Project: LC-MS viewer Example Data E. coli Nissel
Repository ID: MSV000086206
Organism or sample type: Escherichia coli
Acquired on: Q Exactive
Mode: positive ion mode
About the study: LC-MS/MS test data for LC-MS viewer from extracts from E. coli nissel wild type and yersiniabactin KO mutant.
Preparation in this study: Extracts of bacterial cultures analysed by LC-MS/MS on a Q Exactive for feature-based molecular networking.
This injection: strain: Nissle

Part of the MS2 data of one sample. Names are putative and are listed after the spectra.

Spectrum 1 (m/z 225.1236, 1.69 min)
208.0969 / 100 C11H14NO3+ (NH3 lost), 137.0233 / 81 C7H5O3+ (C4H12N2 lost), 225.1237 / 49 precursor, 89.1074 / 13 C4H13N2+, 154.0500 / 5 C7H8NO3+ (C4H9N lost), 166.0498 / 4
Spectrum 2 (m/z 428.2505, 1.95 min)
169.0972 / 100 C8H13N2O2+, 141.1022 / 53 C7H13N2O+, 240.1342 / 44 C11H18N3O3+, 339.2032 / 27 C16H27N4O4+ (C3H7NO2 lost), 311.2076 / 24 C15H27N4O3+, 428.2503 / 22 precursor, 268.1657 / 15 C13H22N3O3+, 143.1178 / 14 C7H15N2O+, 171.1127 / 11 C8H15N2O2+, 357.2127 / 10 C16H29N4O5+ (C3H5NO lost),
189.1230 / 9 C8H17N2O3+, 171.0766 / 5 C7H11N2O3+, 222.1231 / 4, 240.1716 / 4, 287.0863 / 4, 188.0797 / 4, 381.9763 / 3, 123.0190 / 3
Spectrum 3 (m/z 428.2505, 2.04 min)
169.0972 / 100 C8H13N2O2+, 141.1022 / 54 C7H13N2O+, 240.1341 / 49 C11H18N3O3+, 311.2079 / 32 C15H27N4O3+, 339.2025 / 29 C16H27N4O4+ (C3H7NO2 lost), 428.2502 / 27 precursor, 143.1178 / 16 C7H15N2O+, 268.1651 / 13 C13H22N3O3+, 171.1130 / 13 C8H15N2O2+, 357.2132 / 12 C16H29N4O5+ (C3H5NO lost),
189.1238 / 6 C8H17N2O3+, 222.1245 / 5 C11H16N3O2+, 240.1703 / 4, 171.0756 / 4, 212.1404 / 2, 184.2122 / 2, 91.9396 / 2, 256.1987 / 2
Spectrum 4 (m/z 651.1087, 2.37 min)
605.1030 / 100 C19H19F2N8O13+ (CH2O2 lost), 651.1088 / 48 precursor, 587.0932 / 39 C19H17F2N8O12+ (CH2O2 + H2O lost), 449.0976 / 37, 559.0994 / 25, 541.0857 / 19, 633.0974 / 17 C20H19F2N8O14+ (H2O lost), 623.1166 / 12 C19H21F2N8O14+ (CO lost), 533.1205 / 11, 475.0760 / 11,
495.0988 / 8, 513.0898 / 6, 579.1255 / 5 C18H21F2N8O12+ (C2O3 lost), 421.1023 / 5, 615.0823 / 5, 431.0868 / 4, 487.1135 / 4, 449.0408 / 3, 477.0896 / 3, 569.0854 / 3,
419.0026 / 3, 323.0161 / 3, 281.0076 / 2, 265.9972 / 2, 543.1009 / 2, 400.9879 / 2, 375.0117 / 2, 369.3194 / 2
Spectrum 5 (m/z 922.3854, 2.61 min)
173.0921 / 100 C7H13N2O3+, 128.0705 / 59 C6H10NO2+, 138.0549 / 50 C7H8NO2+, 302.1349 / 46, 262.1398 / 35 C10H20N3O5+, 199.1078 / 23 C9H15N2O3+, 301.1399 / 23, 239.1024 / 21 C11H15N2O4+, 719.3063 / 21 C28H51N2O19+, 168.0655 / 20 C8H10NO3+,
126.0548 / 20 C6H8NO2+, 391.1833 / 18 C15H27N4O8+, 186.0763 / 17 C8H12NO4+, 204.0863 / 14 C8H14NO5+, 144.0653 / 14 C6H10NO3+, 534.2448 / 11, 244.1291 / 9 C10H18N3O4+, 445.1955 / 7, 284.1251 / 6, 493.7459 / 6,
543.4655 / 6, 112.0661 / 6, 329.1367 / 6 C15H17N6O3+, 217.7475 / 5, 85.9016 / 4
Spectrum 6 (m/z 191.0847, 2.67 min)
114.0549 / 100 C5H8NO2+ (C2H7NS lost), 120.0477 / 60 C4H10NOS+ (C3H5NO lost), 103.0212 / 54 C4H7OS+ (C3H8N2O lost), 191.0848 / 49 precursor, 149.0743 / 48 C5H13N2OS+ (C2H2O lost), 102.0372 / 17 C4H8NS+ (C3H7NO2 lost), 114.0376 / 16 C5H8NS+ (C2H7NO2 lost), 132.0478 / 14 C5H10NOS+ (C2H5NO lost), 174.0583 / 12 C7H12NO2S+ (NH3 lost), 131.0636 / 11 C5H11N2S+ (C2H4O2 lost),
78.0374 / 10 C2H8NS+, 162.0591 / 3, 86.0601 / 2, 105.9629 / 1, 173.0748 / 1
Spectrum 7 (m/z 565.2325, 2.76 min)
100.0757 / 100 C5H10NO+, 205.1183 / 75 C8H17N2O4+ (piece *NC(CCCCN(O)C(C)=O)C(=O)O), 142.0862 / 22 C7H12NO2+, 145.0974 / 16 C6H13N2O2+, 547.2264 / 15 C22H35N4O12+ (H2O lost), 159.1130 / 15 C7H15N2O2+, 255.0966 / 13 C11H15N2O5+, 163.1077 / 10 C6H15N2O3+, 84.0810 / 7 C5H10N+, 315.1172 / 7,
130.0861 / 6 C6H12NO2+ (piece *CCCCN(O)C(C)=O), 265.0812 / 6 C12H13N2O5+, 128.0703 / 6 C6H10NO2+, 273.1092 / 6 C11H17N2O6+, 519.2344 / 5, 82.0650 / 5 C5H8N+, 505.2109 / 5, 487.2045 / 5 C20H31N4O10+ (C2H6O3 lost), 297.1089 / 4 C13H17N2O6+, 565.2358 / 4 precursor,
283.0920 / 4 C12H15N2O6+, 141.1018 / 4 C7H13N2O+, 81.9787 / 3, 136.0614 / 3
Spectrum 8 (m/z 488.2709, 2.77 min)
155.0814 / 100 C7H11N2O2+, 127.0865 / 87 C6H11N2O+, 86.0965 / 40 C5H12N+, 369.2122 / 21 C17H29N4O5+, 268.1651 / 21 C13H22N3O3+, 488.2701 / 16 precursor, 240.1711 / 15 C12H22N3O2+, 183.1490 / 10 C10H19N2O+, 452.2509 / 10 C21H34N5O6+ (2 H2O lost), 470.2596 / 10 C21H36N5O7+ (H2O lost),
185.0919 / 10 C8H13N2O3+, 250.1533 / 9, 221.1128 / 8 C8H17N2O5+, 203.1030 / 8 C8H15N2O4+, 351.2018 / 8, 215.1380 / 8, 211.1442 / 6 C11H19N2O2+, 187.1443 / 5 C9H19N2O2+, 341.2178 / 5, 199.1081 / 4 C9H15N2O3+,
256.1306 / 4, 286.1742 / 4, 171.1128 / 4, 294.1811 / 4, 128.0705 / 4, 474.4858 / 3, 222.1221 / 3, 206.0805 / 3
Spectrum 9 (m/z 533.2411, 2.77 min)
126.0913 / 100 C7H12NO+, 189.1232 / 66 C8H17N2O3+, 84.0809 / 40 C5H10N+, 299.1241 / 10, 344.1455 / 7, 533.2391 / 6 precursor, 487.2328 / 6, 143.1179 / 5 C7H15N2O+, 129.1023 / 5 C6H13N2O+, 245.1018 / 5,
86.0964 / 5 C5H12N+, 515.2305 / 5 C27H28FN8O2+ (H2O lost), 317.1362 / 4 C14H17N6O3+, 281.1137 / 4 C14H13N6O+, 281.7045 / 4, 455.3972 / 3, 162.8398 / 3, 87.1228 / 3, 123.0228 / 3
Spectrum 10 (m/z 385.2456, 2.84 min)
272.1606 / 100 C12H22N3O4+, 169.1336 / 88 C9H17N2O+, 197.1284 / 70 C10H17N2O2+, 385.2450 / 61 precursor, 211.1443 / 45 C11H19N2O2+, 183.1493 / 41 C10H19N2O+, 86.0966 / 38 C5H12N+, 175.1077 / 15 C7H15N2O3+, 286.1765 / 13 C13H24N3O4+ (C5H9NO lost), 310.2119 / 11 C16H28N3O3+ (C2H5NO2 lost),
110.0713 / 5 C5H8N3+, 126.0551 / 5 C6H8NO2+, 98.0601 / 3, 129.1025 / 3, 112.0866 / 3, 233.7544 / 2, 167.9619 / 2, 106.0500 / 2, 84.0443 / 2
Spectrum 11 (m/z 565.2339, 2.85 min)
100.0757 / 100 C5H10NO+, 205.1184 / 77 C8H17N2O4+ (piece *NC(CCCCN(O)C(C)=O)C(=O)O), 142.0863 / 28 C7H12NO2+, 255.0975 / 16 C11H15N2O5+, 547.2255 / 16 C22H35N4O12+ (H2O lost), 145.0971 / 16 C6H13N2O2+, 159.1127 / 14 C7H15N2O2+, 519.2288 / 11 C21H35N4O11+ (CH2O2 lost), 315.1189 / 11 C13H19N2O7+, 163.1080 / 9 C6H15N2O3+,
128.0707 / 7 C6H10NO2+, 565.2288 / 6 precursor, 273.1083 / 6 C11H17N2O6+, 84.0809 / 6 C5H10N+, 265.0818 / 5 C12H13N2O5+, 82.0654 / 4 C5H8N+, 505.2137 / 4 C20H33N4O11+ (C2H4O2 lost), 487.2055 / 4, 319.1154 / 3, 333.1310 / 3,
361.1249 / 3 C14H21N2O9+ (piece *C(=O)CC(O)(CC(=O)NC(CCCCN(O)C(C)=O)C(=O)O)C(=O)O), 529.2155 / 3 C22H33N4O11+ (2 H2O lost), 501.2157 / 3, 247.1288 / 2 C10H19N2O5+ (piece *CC(=O)NC(CCCCN(O)C(C)=O)C(=O)O), 130.0863 / 2 C6H12NO2+ (piece *CCCCN(O)C(C)=O), 141.1024 / 2 C7H13N2O+, 283.0916 / 2 C12H15N2O6+, 297.1093 / 2 C13H17N2O6+
Spectrum 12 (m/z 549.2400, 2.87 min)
126.0914 / 100 C7H12NO+, 189.1234 / 52 C8H17N2O3+, 100.0757 / 41 C5H10NO+, 84.0809 / 40 C5H10N+, 205.1183 / 27 C8H17N2O4+, 531.2292 / 11 C22H35N4O11+ (H2O lost), 142.0863 / 10 C7H12NO2+, 299.1236 / 9 C13H19N2O6+, 503.2347 / 7 C21H35N4O10+ (CH2O2 lost), 281.1132 / 7 C13H17N2O5+,
145.0972 / 6 C6H13N2O2+, 143.1178 / 6 C7H15N2O+, 159.1129 / 5 C7H15N2O2+, 255.0973 / 5 C11H15N2O5+, 471.2090 / 3 C20H31N4O9+ (C2H6O3 lost), 239.1024 / 3 C11H15N2O4+, 163.1074 / 3 C6H15N2O3+, 128.0706 / 3 C6H10NO2+, 489.2205 / 3 C20H33N4O10+ (C2H4O2 lost), 549.2349 / 2 precursor,
485.2254 / 2 C21H33N4O9+ (CH2O2 + H2O lost), 317.1336 / 2 C13H21N2O7+, 82.0653 / 2 C5H8N+, 315.1186 / 2 C13H19N2O7+, 513.2200 / 2 C22H33N4O10+ (2 H2O lost), 273.1093 / 2 C11H17N2O6+, 344.1479 / 2 C19H22NO5+, 130.0860 / 2 C6H12NO2+
Spectrum 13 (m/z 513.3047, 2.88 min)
513.3033 / 100 precursor, 211.1442 / 63 C11H19N2O2+, 186.0873 / 47 C7H12N3O3+, 187.0714 / 43 C7H11N2O4+, 183.1492 / 42 C10H19N2O+, 169.1338 / 41 C9H17N2O+, 204.0977 / 39 C7H14N3O4+, 86.0967 / 29 C5H12N+, 197.1289 / 27 C10H17N2O2+, 400.2203 / 23 C17H30N5O6+,
325.1873 / 18 C15H25N4O4+, 303.1669 / 17 C12H23N4O5+, 310.2120 / 15 C16H28N3O3+, 438.2700 / 15 C21H36N5O5+ (C2H5NO2 lost), 228.1335 / 15 C10H18N3O3+, 101.0708 / 14 C4H9N2O+, 84.0446 / 12 C4H6NO+, 166.0525 / 10 C11H6N2+•, 292.2032 / 10, 327.2382 / 7 C16H31N4O3+,
211.1087 / 7 C10H15N2O3+, 155.0813 / 7 C7H11N2O2+, 136.0753 / 7 C8H10NO+, 147.0759 / 6 C5H11N2O3+, 127.0866 / 6 C6H11N2O+, 141.1019 / 6 C7H13N2O+, 126.0550 / 6 C6H8NO2+, 169.0974 / 6 C8H13N2O2+
Spectrum 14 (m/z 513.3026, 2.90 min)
513.3026 / 100 precursor, 211.1442 / 64 C11H19N2O2+, 186.0873 / 52 C7H12N3O3+, 204.0977 / 47 C7H14N3O4+, 187.0713 / 44 C7H11N2O4+, 183.1494 / 43 C10H19N2O+, 169.1335 / 42 C9H17N2O+, 400.2197 / 28 C17H30N5O6+, 86.0965 / 22 C5H12N+, 310.2134 / 21 C16H28N3O3+,
325.1876 / 20 C15H25N4O4+, 197.1285 / 20 C10H17N2O2+, 438.2717 / 18 C21H36N5O5+ (C2H5NO2 lost), 228.1343 / 15 C10H18N3O3+, 84.0445 / 11 C4H6NO+, 303.1664 / 11 C12H23N4O5+, 155.0814 / 8 C7H11N2O2+, 292.2032 / 8, 98.0601 / 7 C5H8NO+, 127.0867 / 7 C6H11N2O+,
101.0710 / 6 C4H9N2O+, 129.1021 / 6 C6H13N2O+, 117.1018 / 5 C5H13N2O+, 211.1090 / 5, 383.1930 / 5 C17H27N4O6+, 169.0973 / 5 C8H13N2O2+, 141.1023 / 5 C7H13N2O+, 214.1549 / 5 C10H20N3O2+
Spectrum 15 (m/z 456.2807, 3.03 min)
183.1492 / 100 C10H19N2O+, 211.1438 / 74 C11H19N2O2+, 282.1808 / 51 C14H24N3O3+, 169.0973 / 48 C8H13N2O2+, 456.2769 / 42 precursor, 169.1333 / 37 C9H17N2O+, 86.0966 / 30 C5H12N+, 197.1281 / 26 C10H17N2O2+, 141.1022 / 17 C7H13N2O+, 381.2508 / 16 C19H33N4O4+ (C2H5NO2 lost),
143.1179 / 16 C7H15N2O+, 343.1968 / 15 C15H27N4O5+, 129.1022 / 14 C6H13N2O+, 84.0809 / 14 C5H10N+, 175.1075 / 13 C7H15N2O3+, 171.1121 / 11 C8H15N2O2+, 171.1493 / 10 C9H19N2O+, 310.2135 / 9 C16H28N3O3+, 353.2518 / 7, 213.1619 / 7,
120.0810 / 7 C8H10N+, 209.8994 / 7, 176.0375 / 6, 233.2461 / 6, 80.1144 / 5, 94.9972 / 5 CH3O5+
Spectrum 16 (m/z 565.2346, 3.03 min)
100.0757 / 100 C5H10NO+, 205.1183 / 67 C8H17N2O4+ (piece *NC(CCCCN(O)C(C)=O)C(=O)O), 142.0862 / 25 C7H12NO2+, 145.0971 / 16 C6H13N2O2+, 255.0975 / 15 C11H15N2O5+, 159.1128 / 14 C7H15N2O2+, 547.2242 / 11 C22H35N4O12+ (H2O lost), 163.1077 / 8 C6H15N2O3+, 315.1187 / 8 C13H19N2O7+, 519.2289 / 7 C21H35N4O11+ (CH2O2 lost),
128.0705 / 7 C6H10NO2+, 273.1080 / 6 C11H17N2O6+, 265.0817 / 5 C12H13N2O5+, 82.0653 / 4 C5H8N+, 84.0808 / 4 C5H10N+, 297.1080 / 4 C13H17N2O6+, 505.2141 / 4 C20H33N4O11+ (C2H4O2 lost), 565.2333 / 4 precursor, 141.1021 / 3 C7H13N2O+, 487.2036 / 3 C20H31N4O10+ (C2H6O3 lost),
130.0862 / 3 C6H12NO2+ (piece *CCCCN(O)C(C)=O), 529.2128 / 2 C22H33N4O11+ (2 H2O lost), 333.1289 / 2 C13H21N2O8+ (piece *CC(O)(CC(=O)NC(CCCCN(O)C(C)=O)C(=O)O)C(=O)O), 283.0924 / 2 C12H15N2O6+, 187.1076 / 2 C8H15N2O3+, 128.0343 / 2 C5H6NO3+, 301.1030 / 2 C12H17N2O7+, 360.1399 / 2 C14H22N3O8+
Spectrum 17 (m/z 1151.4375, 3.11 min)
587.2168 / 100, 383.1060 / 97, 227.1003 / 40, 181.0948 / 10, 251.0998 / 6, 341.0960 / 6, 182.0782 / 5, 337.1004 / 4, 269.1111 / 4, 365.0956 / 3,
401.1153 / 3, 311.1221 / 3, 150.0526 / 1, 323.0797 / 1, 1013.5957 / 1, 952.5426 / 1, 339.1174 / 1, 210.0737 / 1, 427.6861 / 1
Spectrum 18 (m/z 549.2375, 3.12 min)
126.0913 / 100 C7H12NO+, 189.1233 / 54 C8H17N2O3+, 84.0809 / 40 C5H10N+, 100.0757 / 37 C5H10NO+, 205.1182 / 31 C8H17N2O4+, 531.2299 / 14 C22H35N4O11+ (H2O lost), 299.1237 / 12 C13H19N2O6+, 142.0862 / 10 C7H12NO2+, 281.1141 / 9 C13H17N2O5+, 145.0975 / 9 C6H13N2O2+,
503.2366 / 8 C21H35N4O10+ (CH2O2 lost), 253.1672 / 7, 86.0965 / 7 C5H12N+, 143.1180 / 5 C7H15N2O+, 159.1126 / 5 C7H15N2O2+, 489.2184 / 4 C20H33N4O10+ (C2H4O2 lost), 255.0972 / 4 C11H15N2O5+, 419.2029 / 4, 163.1078 / 4, 239.1027 / 4,
317.1346 / 3, 128.0707 / 3, 177.1022 / 3, 120.0809 / 3, 169.1074 / 3, 360.1393 / 3, 471.2061 / 3, 315.1198 / 3
Spectrum 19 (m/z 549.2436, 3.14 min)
126.0913 / 100 C7H12NO+, 189.1232 / 57 C8H17N2O3+, 84.0809 / 39 C5H10N+, 100.0757 / 35 C5H10NO+, 205.1182 / 26 C8H17N2O4+, 531.2293 / 12 C22H35N4O11+ (H2O lost), 299.1239 / 11 C13H19N2O6+, 142.0863 / 11 C7H12NO2+, 86.0966 / 11 C5H12N+, 503.2341 / 10 C21H35N4O10+ (CH2O2 lost),
253.1657 / 10, 281.1131 / 9 C13H17N2O5+, 143.1180 / 8 C7H15N2O+, 101.0711 / 7 C4H9N2O+, 159.1134 / 6 C7H15N2O2+, 255.0983 / 5 C11H15N2O5+, 145.0973 / 5 C6H13N2O2+, 128.0709 / 5 C6H10NO2+, 471.2099 / 4 C20H31N4O9+ (C2H6O3 lost), 120.0808 / 4 C8H10N+,
315.1181 / 4 C13H19N2O7+, 489.2205 / 4, 84.0445 / 4, 115.0866 / 4, 419.2040 / 4, 310.1882 / 4, 273.1069 / 3, 513.2180 / 3
Spectrum 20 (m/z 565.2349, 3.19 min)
100.0756 / 100 C5H10NO+, 205.1182 / 71 C8H17N2O4+ (piece *NC(CCCCN(O)C(C)=O)C(=O)O), 142.0862 / 26 C7H12NO2+, 145.0970 / 17 C6H13N2O2+, 255.0975 / 15 C11H15N2O5+, 159.1127 / 14 C7H15N2O2+, 547.2244 / 14 C22H35N4O12+ (H2O lost), 315.1186 / 8 C13H19N2O7+, 163.1076 / 8 C6H15N2O3+, 519.2292 / 8 C21H35N4O11+ (CH2O2 lost),
128.0705 / 7 C6H10NO2+, 273.1080 / 6 C11H17N2O6+, 265.0819 / 5 C12H13N2O5+, 505.2143 / 5 C20H33N4O11+ (C2H4O2 lost), 297.1080 / 4 C13H17N2O6+, 82.0653 / 4 C5H8N+, 565.2321 / 4 precursor, 84.0808 / 4 C5H10N+, 487.2035 / 4 C20H31N4O10+ (C2H6O3 lost), 141.1021 / 3 C7H13N2O+,
130.0862 / 3 C6H12NO2+ (piece *CCCCN(O)C(C)=O), 333.1287 / 3 C13H21N2O8+ (piece *CC(O)(CC(=O)NC(CCCCN(O)C(C)=O)C(=O)O)C(=O)O), 529.2125 / 2 C22H33N4O11+ (2 H2O lost), 187.1075 / 2 C8H15N2O3+, 283.0919 / 2 C12H15N2O6+, 301.1024 / 2 C12H17N2O7+, 360.1390 / 2 C14H22N3O8+, 128.0342 / 2 C5H6NO3+
Spectrum 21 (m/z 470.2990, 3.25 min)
169.0972 / 100 C8H13N2O2+, 169.1333 / 45 C9H17N2O+, 197.1283 / 44 C10H17N2O2+, 141.1022 / 36 C7H13N2O+, 268.1656 / 36 C13H22N3O3+, 86.0964 / 25 C5H12N+, 381.2502 / 23 C19H33N4O4+ (C3H7NO2 lost), 282.1812 / 14 C14H24N3O3+, 310.2131 / 12 C16H28N3O3+, 183.1492 / 11 C10H19N2O+,
353.2561 / 11, 185.1649 / 11 C10H21N2O+, 213.1600 / 11 C11H21N2O2+, 185.1282 / 11 C9H17N2O2+, 211.1443 / 9 C11H19N2O2+, 157.1335 / 6 C8H17N2O+, 250.1546 / 6 C13H20N3O2+, 84.0809 / 6 C5H10N+, 399.2596 / 6 C19H35N4O5+ (C3H5NO lost), 203.1387 / 6 C9H19N2O3+,
274.1766 / 4, 226.1559 / 3, 240.1709 / 3, 189.1232 / 3, 161.0918 / 3, 120.0803 / 3, 260.1622 / 2, 321.2273 / 2
Spectrum 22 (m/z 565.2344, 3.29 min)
100.0757 / 100 C5H10NO+, 205.1183 / 75 C8H17N2O4+ (piece *NC(CCCCN(O)C(C)=O)C(=O)O), 142.0862 / 29 C7H12NO2+, 145.0971 / 17 C6H13N2O2+, 255.0975 / 15 C11H15N2O5+, 547.2242 / 13 C22H35N4O12+ (H2O lost), 159.1128 / 12 C7H15N2O2+, 128.0705 / 11 C6H10NO2+, 163.1077 / 9 C6H15N2O3+, 315.1185 / 9 C13H19N2O7+,
519.2288 / 7 C21H35N4O11+ (CH2O2 lost), 187.1077 / 7 C8H15N2O3+, 82.0652 / 7 C5H8N+, 273.1084 / 6 C11H17N2O6+, 84.0808 / 6 C5H10N+, 265.0816 / 5 C12H13N2O5+, 565.2310 / 4 precursor, 297.1080 / 4 C13H17N2O6+, 130.0863 / 4 C6H12NO2+ (piece *CCCCN(O)C(C)=O), 487.2037 / 3 C20H31N4O10+ (C2H6O3 lost),
141.1020 / 3 C7H13N2O+, 333.1297 / 3 C13H21N2O8+ (piece *CC(O)(CC(=O)NC(CCCCN(O)C(C)=O)C(=O)O)C(=O)O), 505.2128 / 3 C20H33N4O11+ (C2H4O2 lost), 529.2138 / 3 C22H33N4O11+ (2 H2O lost), 283.0928 / 3 C12H15N2O6+, 110.0601 / 2 C6H8NO+, 301.1021 / 2 C12H17N2O7+, 361.1251 / 2 C14H21N2O9+ (piece *C(=O)CC(O)(CC(=O)NC(CCCCN(O)C(C)=O)C(=O)O)C(=O)O)

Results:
1 (225.1236): C11H17N2O3+; most likely C11H16N2O3 as [M+H]+. No structure assigned. Likely class: Benzene and substituted derivatives.
Possible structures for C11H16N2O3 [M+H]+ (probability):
  N-(4-aminobutyl)-2,5-dihydroxybenzamide, NCCCCNC(=O)c1cc(O)ccc1O 0.25
  N-(4-aminobutyl)-2,4-dihydroxybenzamide, NCCCCNC(=O)c1ccc(O)cc1O (in silico) 0.05
  Aminochelin, NCCCCNC(=O)c1cccc(O)c1O 0.04
  not listed 0.66
2 (428.2505): C19H34N5O6+; most likely C19H33N5O6 as [M+H]+. No structure assigned. Likely class: Polypeptides. Confidence 0.99.
Possible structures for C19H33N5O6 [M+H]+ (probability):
  CC(N)C(=O)N1CCCC1C(=O)NC(C)C(=O)NC(C(=O)NC(C)C(=O)O)C(C)C (in silico) 0.22
  not listed 0.78
3 (428.2505): C19H34N5O6+; most likely C19H33N5O6 as [M+H]+. No structure assigned. Likely class: Polypeptides.
Possible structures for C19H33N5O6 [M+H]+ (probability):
  CC(N)C(=O)N1CCCC1C(=O)NC(C)C(=O)NC(C(=O)NC(C)C(=O)O)C(C)C (in silico) 0.22
  not listed 0.78
4 (651.1087): Formula only (level 4): C20H20F2N8O15, [M+H]+.
5 (922.3854): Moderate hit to (NAG)(anNAM)-AemA, CC(=O)NC1C(OC2C3COC(O3)C(NC(C)=O)C2OC(C)C(=O)NC(C)C(=O)NC(CCC(=O)NC(CCCC(N)C(=O)O)C(=O)NC(C)C(=O)O)C(=O)O)OC(CO)C(O)C1O; C37H59N7O20 as [M+H]+. The formula is firmer than the structure. Compound class: Organic acids and derivatives / Carboxylic acids and derivatives.
6 (191.0847): Ion formula C7H15N2O2S+; adduct and structure open. Likely class: Carboxylic acids and derivatives.
7 (565.2325): Neutral formula C22H36N4O13 ([M+H]+); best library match Aerobactin, SMILES CC(=O)N(O)CCCCC(NC(=O)CC(O)(CC(=O)NC(CCCCN(O)C(C)=O)C(=O)O)C(=O)O)C(=O)O. (Organic acids and derivatives / Carboxylic acids and derivatives)
8 (488.2709): C21H38N5O8+; most likely C21H37N5O8 as [M+H]+. No structure assigned. Likely class: Polypeptides.
Possible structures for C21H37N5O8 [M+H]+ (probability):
  CC(C)CC(NC(=O)C1CCCN1C(=O)CN)C(=O)NC(C(=O)NC(C(=O)O)C(C)O)C(C)O (in silico) 0.10
  not listed 0.90
9 (533.2411): Ion C27H30FN8O3+; neutral C27H29FN8O3, RDBE 17; structure open.
10 (385.2456): C18H33N4O5+; most likely C18H32N4O5 as [M+H]+. No structure assigned. Likely class: Polypeptides. Confidence 1.00.
Possible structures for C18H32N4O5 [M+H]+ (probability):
  CCC(C)C(N)C(=O)N1CCCC1C(=O)NC(C(=O)NCC(=O)O)C(C)C (in silico) 0.07
  CC(C)CC(N)C(=O)N1CCCC1C(=O)NC(C(=O)NCC(=O)O)C(C)C (in silico) 0.04
  not listed 0.89
11 (565.2339): Level 2: Aerobactin | C22H36N4O13 | [M+H]+ | O=C(O)C(CCCCN(O)C(C)=O)NC(=O)CC(O)(CC(=O)NC(CCCCN(O)C(C)=O)C(=O)O)C(=O)O. (Organic acids and derivatives > Carboxylic acids and derivatives)
12 (549.2400): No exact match. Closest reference: Aerobactin, CC(=O)N(O)CCCCC(NC(=O)CC(O)(CC(=O)NC(CCCCN(O)C(C)=O)C(=O)O)C(=O)O)C(=O)O ([M+H]+ 565.2352), shifted by -15.9949 (-O). Likely C22H36N4O12, observed as [M+H]+. Reads as one oxygen fewer (a deoxy form). The link is tentative.
13 (513.3047): C23H41N6O7+; most likely C23H40N6O7 as [M+H]+. No structure assigned. Likely class: Polypeptides.
14 (513.3026): C23H41N6O7+; most likely C23H40N6O7 as [M+H]+. No structure assigned. Likely class: Polypeptides. Confidence 0.99.
15 (456.2807): C21H38N5O6+; most likely C21H37N5O6 as [M+H]+. No structure assigned. Likely class: Polypeptides.
16 (565.2346): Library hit: Aerobactin; C22H36N4O13; [M+H]+; CC(=O)N(O)CCCCC(NC(=O)CC(O)(CC(=O)NC(CCCCN(O)C(C)=O)C(=O)O)C(=O)O)C(=O)O. (Organic acids and derivatives > Carboxylic acids and derivatives)
17 (1151.4375): Unassigned.
18 (549.2375): C22H37N4O12+; most likely C22H36N4O12 as [M+H]+. No structure assigned. Likely class: Carboxylic acids and derivatives.
Possible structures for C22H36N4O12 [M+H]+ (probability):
  CC(=O)NCCCCC(NC(=O)CC(O)(CC(=O)NC(CCCCN(O)C(C)=O)C(=O)O)C(=O)O)C(=O)O (in silico) 0.16
  not listed 0.84
19 (549.2436): C22H37N4O12+; most likely C22H36N4O12 as [M+H]+. No structure assigned. Likely class: Carboxylic acids and derivatives. Confidence 0.97.
Possible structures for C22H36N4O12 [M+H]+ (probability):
  CC(=O)NCCCCC(NC(=O)CC(O)(CC(=O)NC(CCCCN(O)C(C)=O)C(=O)O)C(=O)O)C(=O)O (in silico) 0.16
  not listed 0.84
20 (565.2349): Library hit: Aerobactin; C22H36N4O13; [M+H]+; CC(=O)N(O)CCCCC(NC(=O)CC(O)(CC(=O)NC(CCCCN(O)C(C)=O)C(=O)O)C(=O)O)C(=O)O. Belongs to Organic acids and derivatives > Carboxylic acids and derivatives.
21 (470.2990): C22H40N5O6+; most likely C22H39N5O6 as [M+H]+. No structure assigned. Likely class: Polypeptides.
22 (565.2344): C22H36N4O13, seen as [M+H]+. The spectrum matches Aerobactin, CC(=O)N(O)CCCCC(NC(=O)CC(O)(CC(=O)NC(CCCCN(O)C(C)=O)C(=O)O)C(=O)O)C(=O)O (MSI level 2). Class: Carboxylic acids and derivatives.
